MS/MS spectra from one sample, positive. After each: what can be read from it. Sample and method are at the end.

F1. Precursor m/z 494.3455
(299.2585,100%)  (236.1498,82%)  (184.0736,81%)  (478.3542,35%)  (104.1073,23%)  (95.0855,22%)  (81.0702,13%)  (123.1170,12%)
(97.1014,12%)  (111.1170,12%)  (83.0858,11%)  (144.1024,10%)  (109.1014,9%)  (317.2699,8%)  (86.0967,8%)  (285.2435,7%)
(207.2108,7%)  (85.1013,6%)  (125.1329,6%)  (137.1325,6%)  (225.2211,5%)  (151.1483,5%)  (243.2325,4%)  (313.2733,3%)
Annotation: LDGTS 18:4, C28H47NO6, [M+H]+; lyso-DGTS or lyso-DGTA betaine lipid by its class-specific fragments. RT = 9.1 min.
Assigned peaks: 317.2699 = C18H37O4+ (loss of C10H11NO2); 299.2585 = C18H35O3+ (loss of C10H13NO3); 285.2435 = C17H33O3+; 236.1498 = C10H22NO5+; 225.2211 = C15H29O+; 207.2108 = C15H27+; 151.1483 = C11H19+; 144.1024 = C7H14NO2+; 137.1325 = C10H17+; 125.1329 = C9H17+; 123.1170 = C9H15+; 111.1170 = C8H15+; 109.1014 = C8H13+; 97.1014 = C7H13+; 95.0855 = C7H11+; 85.1013 = C6H13+; 83.0858 = C6H11+; 81.0702 = C6H9+

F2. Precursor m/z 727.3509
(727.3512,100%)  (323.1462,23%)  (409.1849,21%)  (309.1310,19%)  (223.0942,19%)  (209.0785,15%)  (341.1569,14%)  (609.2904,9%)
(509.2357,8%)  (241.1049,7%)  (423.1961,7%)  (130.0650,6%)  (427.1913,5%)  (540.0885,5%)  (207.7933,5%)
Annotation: Ion C34H56NaO15+, likely [M+Na]+ of C34H56O15; structure open. Class: Carboxylic acids and derivatives. (p = 0.94). RT = 9.4 min.
Assigned peaks: 727.3512 = C34H56NaO15+ (precursor); 509.2357 = C24H38NaO10+; 341.1569 = C15H26NaO7+; 323.1462 = C15H24NaO6+; 309.1310 = C14H22NaO6+; 241.1049 = C10H18NaO5+; 223.0942 = C10H16NaO4+; 209.0785 = C9H14NaO4+

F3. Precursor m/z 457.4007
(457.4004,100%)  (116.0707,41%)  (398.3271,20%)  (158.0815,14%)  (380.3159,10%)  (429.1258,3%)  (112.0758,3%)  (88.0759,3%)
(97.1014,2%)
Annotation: Composition C26H53N2O4+; not identified further. (p = 0.99). RT = 9.3 min.
Assigned peaks: 457.4004 = C26H53N2O4+ (precursor); 398.3271 = C23H44NO4+ (loss of C3H9N); 380.3159 = C23H42NO3+ (loss of C3H11NO); 158.0815 = C7H12NO3+; 116.0707 = C5H10NO2+; 112.0758 = C6H10NO+; 97.1014 = C7H13+; 88.0759 = C4H10NO+

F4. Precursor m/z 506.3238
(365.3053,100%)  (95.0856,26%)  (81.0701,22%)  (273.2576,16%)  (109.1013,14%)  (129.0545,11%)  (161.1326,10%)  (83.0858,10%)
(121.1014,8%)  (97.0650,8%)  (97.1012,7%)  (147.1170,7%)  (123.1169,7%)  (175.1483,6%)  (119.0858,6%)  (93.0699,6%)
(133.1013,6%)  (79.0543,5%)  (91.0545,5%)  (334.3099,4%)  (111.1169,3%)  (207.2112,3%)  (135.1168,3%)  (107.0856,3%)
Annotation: Fragments are those of a lysophosphatidylethanolamine. Mass fits LPE 20:2, C25H48NO7P, as [M+H]+. RT = 9.4 min.
Assigned peaks: 365.3053 = C23H41O3+ (loss of C2H8NO4P); 273.2576 = C20H33+; 175.1483 = C13H19+; 161.1326 = C12H17+; 147.1170 = C11H15+; 133.1013 = C10H13+; 129.0545 = C6H9O3+; 123.1169 = C9H15+; 121.1014 = C9H13+; 119.0858 = C9H11+; 109.1013 = C8H13+; 97.1012 = C7H13+; 97.0650 = C6H9O+; 95.0856 = C7H11+; 93.0699 = C7H9+; 91.0545 = C7H7+; 83.0858 = C6H11+; 81.0701 = C6H9+; 79.0543 = C6H7+

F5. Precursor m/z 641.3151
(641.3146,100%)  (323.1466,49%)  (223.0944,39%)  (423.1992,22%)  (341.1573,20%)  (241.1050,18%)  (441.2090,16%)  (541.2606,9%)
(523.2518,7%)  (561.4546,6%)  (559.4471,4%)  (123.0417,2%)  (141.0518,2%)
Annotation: Ion C30H50NaO13+, likely [M+Na]+ of C30H50O13; structure open. Class: Carboxylic acids and derivatives. (p = 0.97). RT = 9.2 min.
Assigned peaks: 641.3146 = C30H50NaO13+ (precursor); 541.2606 = C25H42NaO11+ (loss of C5H8O2); 441.2090 = C20H34NaO9+; 423.1992 = C20H32NaO8+; 341.1573 = C15H26NaO7+; 323.1466 = C15H24NaO6+; 241.1050 = C10H18NaO5+; 223.0944 = C10H16NaO4+; 123.0417 = C5H8NaO2+

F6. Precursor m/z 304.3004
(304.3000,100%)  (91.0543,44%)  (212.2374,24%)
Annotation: Benzododecinium, CCCCCCCCCCCC[N+](C)(C)Cc1ccccc1 or a close isomer (C21H38N, [M]+). (p = 0.96). RT = 9.3 min.
Assigned peaks: 304.3000 = C21H38N+ (precursor); 212.2374 = C14H30N+ (loss of C7H8); 91.0543 = C7H7+
Structure candidates for C21H38N [M]+, most likely first: Benzododecinium, CCCCCCCCCCCC[N+](C)(C)Cc1ccccc1: 0.49; not listed: 0.51

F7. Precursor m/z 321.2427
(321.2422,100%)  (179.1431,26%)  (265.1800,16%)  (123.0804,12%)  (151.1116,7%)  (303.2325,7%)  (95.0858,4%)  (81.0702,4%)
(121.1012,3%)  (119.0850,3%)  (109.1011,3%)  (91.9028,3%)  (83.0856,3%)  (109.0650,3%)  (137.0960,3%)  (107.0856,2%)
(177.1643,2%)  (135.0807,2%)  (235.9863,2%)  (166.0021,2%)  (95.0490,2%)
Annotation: Composition C20H33O3+; not identified further. (p = 1.00). RT = 9.4 min.
Assigned peaks: 321.2422 = C20H33O3+ (precursor); 303.2325 = C20H31O2+ (loss of H2O); 265.1800 = C16H25O3+ (loss of C4H8); 179.1431 = C12H19O+ (loss of C8H14O2); 177.1643 = C13H21+ (loss of C7H12O3); 151.1116 = C10H15O+ (loss of C10H18O2); 137.0960 = C9H13O+ (loss of C11H20O2); 135.0807 = C9H11O+ (loss of C11H22O2); 123.0804 = C8H11O+ (loss of C12H22O2); 121.1012 = C9H13+; 119.0850 = C9H11+; 109.1011 = C8H13+; 109.0650 = C7H9O+; 107.0856 = C8H11+; 95.0858 = C7H11+; 95.0490 = C6H7O+; 83.0856 = C6H11+; 81.0702 = C6H9+

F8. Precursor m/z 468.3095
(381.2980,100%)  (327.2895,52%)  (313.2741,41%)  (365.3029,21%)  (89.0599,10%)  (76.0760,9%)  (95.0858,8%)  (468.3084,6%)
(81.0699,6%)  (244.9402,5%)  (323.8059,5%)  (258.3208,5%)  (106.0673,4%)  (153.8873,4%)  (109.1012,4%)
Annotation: Lipid: LPE 17:0 (C22H46NO7P, [M+H]+). RT = 9.2 min.
Assigned peaks: 468.3084 = C22H47NO7P+ (precursor); 327.2895 = C20H39O3+ (loss of C2H8NO4P); 313.2741 = C19H37O3+ (loss of C3H10NO4P); 109.1012 = C8H13+; 95.0858 = C7H11+; 89.0599 = C4H9O2+; 81.0699 = C6H9+; 76.0760 = C3H10NO+

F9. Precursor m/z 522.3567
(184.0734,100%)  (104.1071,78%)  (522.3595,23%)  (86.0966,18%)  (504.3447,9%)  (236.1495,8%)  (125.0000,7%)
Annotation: Lipid: LPC 18:1 (C26H52NO7P, [M+H]+). The chain is known only by its carbons and double bonds. RT = 9.3 min.
Assigned peaks: 522.3595 = C26H53NO7P+ (precursor); 504.3447 = C26H51NO6P+ (loss of H2O); 184.0734 = C5H15NO4P+; 125.0000 = C2H6O4P+; 104.1071 = C5H14NO+; 86.0966 = C5H12N+

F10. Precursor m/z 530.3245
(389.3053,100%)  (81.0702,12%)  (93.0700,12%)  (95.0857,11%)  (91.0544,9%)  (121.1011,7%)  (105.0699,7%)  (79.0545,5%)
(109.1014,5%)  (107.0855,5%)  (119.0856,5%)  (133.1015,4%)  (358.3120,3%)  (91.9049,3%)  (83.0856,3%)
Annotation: LPE 22:4, C27H48NO7P, [M+H]+; lysophosphatidylethanolamine by its class-specific fragments. RT = 9.3 min.
Assigned peaks: 389.3053 = C25H41O3+ (loss of C2H8NO4P); 121.1011 = C9H13+; 119.0856 = C9H11+; 109.1014 = C8H13+; 107.0855 = C8H11+; 105.0699 = C8H9+; 95.0857 = C7H11+; 93.0700 = C7H9+; 91.0544 = C7H7+; 81.0702 = C6H9+; 79.0545 = C6H7+

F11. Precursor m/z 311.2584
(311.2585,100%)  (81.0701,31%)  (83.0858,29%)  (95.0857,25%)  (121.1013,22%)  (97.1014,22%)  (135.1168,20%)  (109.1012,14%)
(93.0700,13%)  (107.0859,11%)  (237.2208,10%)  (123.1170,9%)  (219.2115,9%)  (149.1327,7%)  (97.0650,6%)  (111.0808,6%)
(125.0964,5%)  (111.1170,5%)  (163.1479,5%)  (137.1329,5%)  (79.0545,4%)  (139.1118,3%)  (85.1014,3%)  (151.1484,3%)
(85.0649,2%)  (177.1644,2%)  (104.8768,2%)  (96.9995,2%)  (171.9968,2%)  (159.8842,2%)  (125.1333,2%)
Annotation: Composition C19H35O3+; not identified further. Class: Glycerolipids. (p = 1.00). RT = 9.1 min.
Assigned peaks: 311.2585 = C19H35O3+ (precursor); 237.2208 = C16H29O+ (loss of C3H6O2); 219.2115 = C16H27+ (loss of C3H8O3); 177.1644 = C13H21+ (loss of C6H14O3); 163.1479 = C12H19+ (loss of C7H16O3); 151.1484 = C11H19+ (loss of C8H16O3); 149.1327 = C11H17+ (loss of C8H18O3); 139.1118 = C9H15O+ (loss of C10H20O2); 137.1329 = C10H17+ (loss of C9H18O3); 135.1168 = C10H15+ (loss of C9H20O3); 125.1333 = C9H17+ (loss of C10H18O3); 125.0964 = C8H13O+ (loss of C11H22O2); 123.1170 = C9H15+ (loss of C10H20O3); 121.1013 = C9H13+ (loss of C10H22O3); 111.1170 = C8H15+; 111.0808 = C7H11O+; 109.1012 = C8H13+; 107.0859 = C8H11+; 97.1014 = C7H13+; 97.0650 = C6H9O+; 95.0857 = C7H11+; 93.0700 = C7H9+; 85.1014 = C6H13+; 85.0649 = C5H9O+; 83.0858 = C6H11+; 81.0701 = C6H9+; 79.0545 = C6H7+

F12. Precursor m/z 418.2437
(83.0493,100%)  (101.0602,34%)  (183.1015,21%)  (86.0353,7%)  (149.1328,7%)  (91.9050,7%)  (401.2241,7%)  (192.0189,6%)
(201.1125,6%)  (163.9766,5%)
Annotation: Ion C20H36NO8+, likely [M+NH4]+ of C20H32O8; structure open. (p = 0.95). RT = 9.2 min.
Assigned peaks: 201.1125 = C10H17O4+; 183.1015 = C10H15O3+; 149.1328 = C11H17+; 101.0602 = C5H9O2+; 83.0493 = C5H7O+
Structure candidates for C20H32O8 [M+NH4]+, most likely first: CCC1CC(=O)OC(CC)CC(=O)OC(CC)CC(=O)OC(CC)CC(=O)O1: 0.30; (AA-BD)2 cylic, O=C1CCCCC(=O)OCCCCOC(=O)CCCCC(=O)OCCCCO1: 0.04; not listed: 0.66

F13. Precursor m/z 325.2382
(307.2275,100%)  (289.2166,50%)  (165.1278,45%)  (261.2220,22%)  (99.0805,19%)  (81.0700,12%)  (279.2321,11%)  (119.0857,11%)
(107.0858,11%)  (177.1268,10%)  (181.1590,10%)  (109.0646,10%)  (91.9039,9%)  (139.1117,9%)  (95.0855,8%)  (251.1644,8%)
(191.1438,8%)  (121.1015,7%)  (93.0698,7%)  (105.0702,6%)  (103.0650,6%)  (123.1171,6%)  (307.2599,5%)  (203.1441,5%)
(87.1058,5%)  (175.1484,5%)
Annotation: Ion C19H33O4+, likely [M+H]+ of C19H32O4; structure open. (p = 0.92). RT = 9.1 min.
Assigned peaks: 307.2275 = C19H31O3+ (loss of H2O); 289.2166 = C19H29O2+ (loss of 2 H2O); 279.2321 = C18H31O2+ (loss of CH2O2); 261.2220 = C18H29O+ (loss of CH2O2 + H2O); 251.1644 = C15H23O3+ (loss of C4H10O); 191.1438 = C13H19O+ (loss of C6H14O3); 181.1590 = C12H21O+ (loss of C7H12O3); 177.1268 = C12H17O+ (loss of C7H16O3); 175.1484 = C13H19+ (loss of C6H14O4); 165.1278 = C11H17O+ (loss of C8H16O3); 139.1117 = C9H15O+ (loss of C10H18O3); 123.1171 = C9H15+; 121.1015 = C9H13+; 119.0857 = C9H11+; 109.0646 = C7H9O+; 107.0858 = C8H11+; 105.0702 = C8H9+; 99.0805 = C6H11O+; 95.0855 = C7H11+; 93.0698 = C7H9+; 81.0700 = C6H9+

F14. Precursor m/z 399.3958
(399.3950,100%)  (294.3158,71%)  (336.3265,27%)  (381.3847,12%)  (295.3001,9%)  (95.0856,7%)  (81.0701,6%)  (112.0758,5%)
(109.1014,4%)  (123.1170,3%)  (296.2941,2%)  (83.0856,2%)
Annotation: Composition C24H51N2O2+; not identified further. (p = 0.97). RT = 9.3 min.
Assigned peaks: 399.3950 = C24H51N2O2+ (precursor); 381.3847 = C24H49N2O+ (loss of H2O); 336.3265 = C22H42NO+ (loss of C2H9NO); 295.3001 = C20H39O+ (loss of C4H12N2O); 294.3158 = C20H40N+ (loss of C4H11NO2); 112.0758 = C6H10NO+; 109.1014 = C8H13+; 95.0856 = C7H11+; 81.0701 = C6H9+

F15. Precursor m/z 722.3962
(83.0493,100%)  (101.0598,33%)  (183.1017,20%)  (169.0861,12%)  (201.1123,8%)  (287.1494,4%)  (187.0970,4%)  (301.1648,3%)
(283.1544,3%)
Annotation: Ion C34H60NO15+, likely [M+NH4]+ of C34H56O15; structure open. (p = 0.94). RT = 9.4 min.
Assigned peaks: 287.1494 = C14H23O6+; 201.1123 = C10H17O4+; 187.0970 = C9H15O4+; 183.1017 = C10H15O3+; 169.0861 = C9H13O3+; 101.0598 = C5H9O2+; 83.0493 = C5H7O+

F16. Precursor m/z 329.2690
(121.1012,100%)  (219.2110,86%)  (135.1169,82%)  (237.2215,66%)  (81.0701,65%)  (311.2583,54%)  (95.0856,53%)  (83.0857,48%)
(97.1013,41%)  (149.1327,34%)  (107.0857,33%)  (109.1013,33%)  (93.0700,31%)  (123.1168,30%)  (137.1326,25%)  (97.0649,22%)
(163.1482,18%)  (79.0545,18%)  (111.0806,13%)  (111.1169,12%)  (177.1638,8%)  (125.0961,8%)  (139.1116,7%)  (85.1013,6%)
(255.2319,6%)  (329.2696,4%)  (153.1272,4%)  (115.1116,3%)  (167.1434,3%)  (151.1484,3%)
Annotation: Composition C19H37O4+; not identified further. (p = 1.00). RT = 9.2 min.
Assigned peaks: 329.2696 = C19H37O4+ (precursor); 311.2583 = C19H35O3+ (loss of H2O); 255.2319 = C16H31O2+ (loss of C3H6O2); 237.2215 = C16H29O+ (loss of C3H8O3); 219.2110 = C16H27+ (loss of C3H10O4); 177.1638 = C13H21+ (loss of C6H16O4); 163.1482 = C12H19+ (loss of C7H18O4); 153.1272 = C10H17O+ (loss of C9H20O3); 149.1327 = C11H17+ (loss of C8H20O4); 139.1116 = C9H15O+ (loss of C10H22O3); 137.1326 = C10H17+ (loss of C9H20O4); 135.1169 = C10H15+ (loss of C9H22O4); 125.0961 = C8H13O+; 123.1168 = C9H15+; 121.1012 = C9H13+; 111.1169 = C8H15+; 111.0806 = C7H11O+; 109.1013 = C8H13+; 107.0857 = C8H11+; 97.1013 = C7H13+; 97.0649 = C6H9O+; 95.0856 = C7H11+; 93.0700 = C7H9+; 85.1013 = C6H13+; 83.0857 = C6H11+; 81.0701 = C6H9+; 79.0545 = C6H7+

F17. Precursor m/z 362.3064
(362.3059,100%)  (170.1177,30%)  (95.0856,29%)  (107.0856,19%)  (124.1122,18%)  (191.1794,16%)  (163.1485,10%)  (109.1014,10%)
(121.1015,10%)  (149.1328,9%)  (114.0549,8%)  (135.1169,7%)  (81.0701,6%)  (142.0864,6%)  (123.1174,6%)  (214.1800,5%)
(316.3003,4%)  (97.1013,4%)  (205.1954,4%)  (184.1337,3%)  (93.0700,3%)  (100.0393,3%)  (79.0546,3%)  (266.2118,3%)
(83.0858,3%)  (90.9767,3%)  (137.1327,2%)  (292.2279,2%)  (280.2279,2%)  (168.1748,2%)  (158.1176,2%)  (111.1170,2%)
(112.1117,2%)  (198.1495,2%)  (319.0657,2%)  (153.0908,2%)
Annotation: Composition C23H40NO2+; not identified further. (p = 0.99). RT = 9.0 min.
Assigned peaks: 362.3059 = C23H40NO2+ (precursor); 316.3003 = C22H38N+ (loss of CH2O2); 292.2279 = C18H30NO2+ (loss of C5H10); 280.2279 = C17H30NO2+ (loss of C6H10); 266.2118 = C16H28NO2+ (loss of C7H12); 214.1800 = C12H24NO2+ (loss of C11H16); 205.1954 = C15H25+ (loss of C8H15NO2); 198.1495 = C11H20NO2+ (loss of C12H20); 191.1794 = C14H23+ (loss of C9H17NO2); 184.1337 = C10H18NO2+ (loss of C13H22); 170.1177 = C9H16NO2+ (loss of C14H24); 168.1748 = C11H22N+ (loss of C12H18O2); 163.1485 = C12H19+ (loss of C11H21NO2); 158.1176 = C8H16NO2+; 153.0908 = C9H13O2+; 149.1328 = C11H17+; 142.0864 = C7H12NO2+; 137.1327 = C10H17+; 135.1169 = C10H15+; 124.1122 = C8H14N+; 123.1174 = C9H15+; 121.1015 = C9H13+; 114.0549 = C5H8NO2+; 112.1117 = C7H14N+; 111.1170 = C8H15+; 109.1014 = C8H13+; 107.0856 = C8H11+; 100.0393 = C4H6NO2+; 97.1013 = C7H13+; 95.0856 = C7H11+; 93.0700 = C7H9+; 83.0858 = C6H11+; 81.0701 = C6H9+; 79.0546 = C6H7+

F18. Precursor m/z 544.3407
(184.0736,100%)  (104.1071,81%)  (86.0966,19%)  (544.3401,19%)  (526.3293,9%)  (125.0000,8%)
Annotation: lysophosphatidylcholine; LPC 20:4; C28H50NO7P; [M+H]+. RT = 9.0 min.
Assigned peaks: 544.3401 = C28H51NO7P+ (precursor); 526.3293 = C28H49NO6P+ (loss of H2O); 184.0736 = C5H15NO4P+; 125.0000 = C2H6O4P+; 104.1071 = C5H14NO+; 86.0966 = C5H12N+

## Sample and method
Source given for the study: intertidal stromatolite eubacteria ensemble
Mass spectrometer: Q Exactive
Preparation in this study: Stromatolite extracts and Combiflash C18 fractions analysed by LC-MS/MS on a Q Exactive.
Sample: flag: 10; material: stromatolite; setting: intertidal pool
Project: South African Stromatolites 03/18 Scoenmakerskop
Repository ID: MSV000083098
